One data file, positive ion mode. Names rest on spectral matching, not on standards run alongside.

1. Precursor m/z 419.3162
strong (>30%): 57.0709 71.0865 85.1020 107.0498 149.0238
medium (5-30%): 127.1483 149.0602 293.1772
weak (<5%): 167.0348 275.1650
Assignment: [M+H]+, C26H42O4, CC(C)CCCCCCOC(=O)c1ccccc1C(=O)OCCCCCCC(C)C, Diisononyl phthalate [level 2] Could also be Bis(3,5,5-trimethylhexyl) phthalate (CC(CCOC(=O)c1ccccc1C(=O)OCCC(C)CC(C)(C)C)CC(C)(C)C). (Benzenoids / Benzene and substituted derivatives). RT 1.2 min.
Assigned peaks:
  149.0238 C8H5O3+
  85.1020 C6H13+
  71.0865 C5H11+
  57.0709 C4H9+

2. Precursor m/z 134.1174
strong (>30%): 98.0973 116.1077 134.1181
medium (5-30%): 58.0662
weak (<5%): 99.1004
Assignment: C6H15NO2, seen as [M+H]+. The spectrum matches Diisopropanolamine, CC(O)CNCC(C)O (MSI level 2). RT 7.1 min.
Assigned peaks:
  134.1181 precursor
  116.1077 C6H14NO+ loss of H2O
  98.0973 C6H12N+ loss of 2 H2O
  58.0662 C3H8N+ loss of C3H8O2

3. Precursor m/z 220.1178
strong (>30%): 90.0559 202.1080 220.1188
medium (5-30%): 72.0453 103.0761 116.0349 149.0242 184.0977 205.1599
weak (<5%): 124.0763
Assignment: Neutral formula C9H17NO5 ([M+H]+); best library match pantothenic acid, SMILES C(O)C(C)(C)C(O)C(=O)NCCC(=O)O. RT 7.4 min.
Assigned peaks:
  220.1188 precursor
  202.1080 C9H16NO4+ loss of H2O
  184.0977 C9H14NO3+ loss of 2 H2O
  124.0763 C7H10NO+ loss of C2H8O4
  116.0349 C4H6NO3+ from *C(=O)NCCC(=O)O
  103.0761 C5H11O2+ from *C(O)C(C)(C)CO
  90.0559 C3H8NO2+
  72.0453 C3H6NO+

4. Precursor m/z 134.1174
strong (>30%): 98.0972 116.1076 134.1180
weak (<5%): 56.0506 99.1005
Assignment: Level 2: Diisopropanolamine | C6H15NO2 | [M+H]+ | CC(O)CNCC(C)O. RT 5.0 min.
Assigned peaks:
  134.1180 precursor
  116.1076 C6H14NO+ loss of H2O
  98.0972 C6H12N+ loss of 2 H2O
  56.0506 C3H6N+ loss of C3H10O2

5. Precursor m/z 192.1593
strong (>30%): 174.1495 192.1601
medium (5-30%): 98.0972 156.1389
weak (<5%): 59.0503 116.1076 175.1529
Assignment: Level 2: Triisopropanolamine | C9H21NO3 | [M+H]+ | CC(O)CN(CC(C)O)CC(C)O. RT 3.7 min.
Assigned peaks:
  192.1601 precursor
  174.1495 C9H20NO2+ loss of H2O
  156.1389 C9H18NO+ loss of 2 H2O
  116.1076 C6H14NO+ loss of C3H8O2
  98.0972 C6H12N+ loss of C3H10O3
  59.0503 C3H7O+

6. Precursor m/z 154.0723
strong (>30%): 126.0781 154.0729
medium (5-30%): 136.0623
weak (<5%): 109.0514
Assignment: Level 2: C5H7N5O | [M+H]+ | Nc1ncnc(N)c1NC=O. Compound class: Diazines. RT 6.0 min.
Assigned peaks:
  154.0729 precursor
  136.0623 C5H6N5+ loss of H2O
  109.0514 C4H5N4+ loss of CH3NO

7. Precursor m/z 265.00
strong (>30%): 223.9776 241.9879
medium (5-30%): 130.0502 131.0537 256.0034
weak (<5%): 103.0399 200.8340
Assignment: Unassigned. RT 12.6 min.

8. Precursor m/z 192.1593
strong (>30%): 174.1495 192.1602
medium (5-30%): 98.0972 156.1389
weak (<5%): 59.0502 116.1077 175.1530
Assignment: Neutral formula C9H21NO3 ([M+H]+); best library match Triisopropanolamine, SMILES CC(O)CN(CC(C)O)CC(C)O. RT 4.4 min.
Assigned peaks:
  192.1602 precursor
  174.1495 C9H20NO2+ loss of H2O
  156.1389 C9H18NO+ loss of 2 H2O
  116.1077 C6H14NO+ loss of C3H8O2
  98.0972 C6H12N+ loss of C3H10O3
  59.0502 C3H7O+

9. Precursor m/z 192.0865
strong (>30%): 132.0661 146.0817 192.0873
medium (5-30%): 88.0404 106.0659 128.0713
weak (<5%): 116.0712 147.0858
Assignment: [M+H]+ of C7H13NO5; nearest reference CC(CO)NC(CC(=O)O)C(=O)O, or a close isomer. RT 12.7 min.
Assigned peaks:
  192.0873 precursor
  146.0817 C6H12NO3+ loss of CH2O2
  132.0661 C5H10NO3+ loss of C2H4O2
  128.0713 C6H10NO2+ loss of CH2O2 + H2O
  116.0712 C5H10NO2+ loss of C2H4O3
  88.0404 C3H6NO2+

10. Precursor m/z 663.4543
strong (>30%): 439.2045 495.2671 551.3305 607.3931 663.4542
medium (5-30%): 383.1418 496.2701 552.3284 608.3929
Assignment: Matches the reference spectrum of Tris(2,4-di-tert-butylphenyl)phosphate. Formula C42H63O4P, ion [M+H]+, structure CC(C)(C)c1ccc(OP(=O)(Oc2ccc(C(C)(C)C)cc2C(C)(C)C)Oc2ccc(C(C)(C)C)cc2C(C)(C)C)c(C(C)(C)C)c1. Class: Organic acids and derivatives / Organic phosphoric acids and derivatives. RT 1.2 min.
Assigned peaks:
  663.4542 precursor
  607.3931 C38H56O4P+ loss of C4H8
  551.3305 C34H48O4P+
  495.2671 C30H40O4P+
  439.2045 C26H32O4P+
  383.1418 C22H24O4P+

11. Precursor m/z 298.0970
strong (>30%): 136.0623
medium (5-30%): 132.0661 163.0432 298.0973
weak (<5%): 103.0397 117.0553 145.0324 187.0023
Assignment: Level 2: 5'-methylthioadenosine | C11H15N5O3S | [M+H]+ | CSCC1OC(n2cnc3c(N)ncnc32)C(O)C1O. RT 2.6 min.
Assigned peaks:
  298.0973 precursor
  163.0432 C6H11O3S+ from *C1OC(CSC)C(O)C1O
  145.0324 C6H9O2S+
  136.0623 C5H6N5+ protonated adenine

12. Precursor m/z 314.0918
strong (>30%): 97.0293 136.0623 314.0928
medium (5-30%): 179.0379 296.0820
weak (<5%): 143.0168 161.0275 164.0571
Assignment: Level 3: C11H15N5O4S | [M+H]+ | 5'-Deoxy-5'-(methylsulfinyl)adenosine or isomer | CS(=O)CC1OC(n2cnc3c(N)ncnc32)C(O)C1O. RT 5.5 min.
Assigned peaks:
  314.0928 precursor
  164.0571 C6H6N5O+
  143.0168 C6H7O2S+
  136.0623 C5H6N5+
  97.0293 C5H5O2+

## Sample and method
Species: Pseudomonas_sp
Instrument: Q Exactive
Preparation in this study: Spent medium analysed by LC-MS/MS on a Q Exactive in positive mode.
Method: Q Exactive, positive mode, LC-MS/MS
Strain: URHB0015
Material: spent medium
Treatment: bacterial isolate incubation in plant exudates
Dataset: Avena isolates exudates uptake
MassIVE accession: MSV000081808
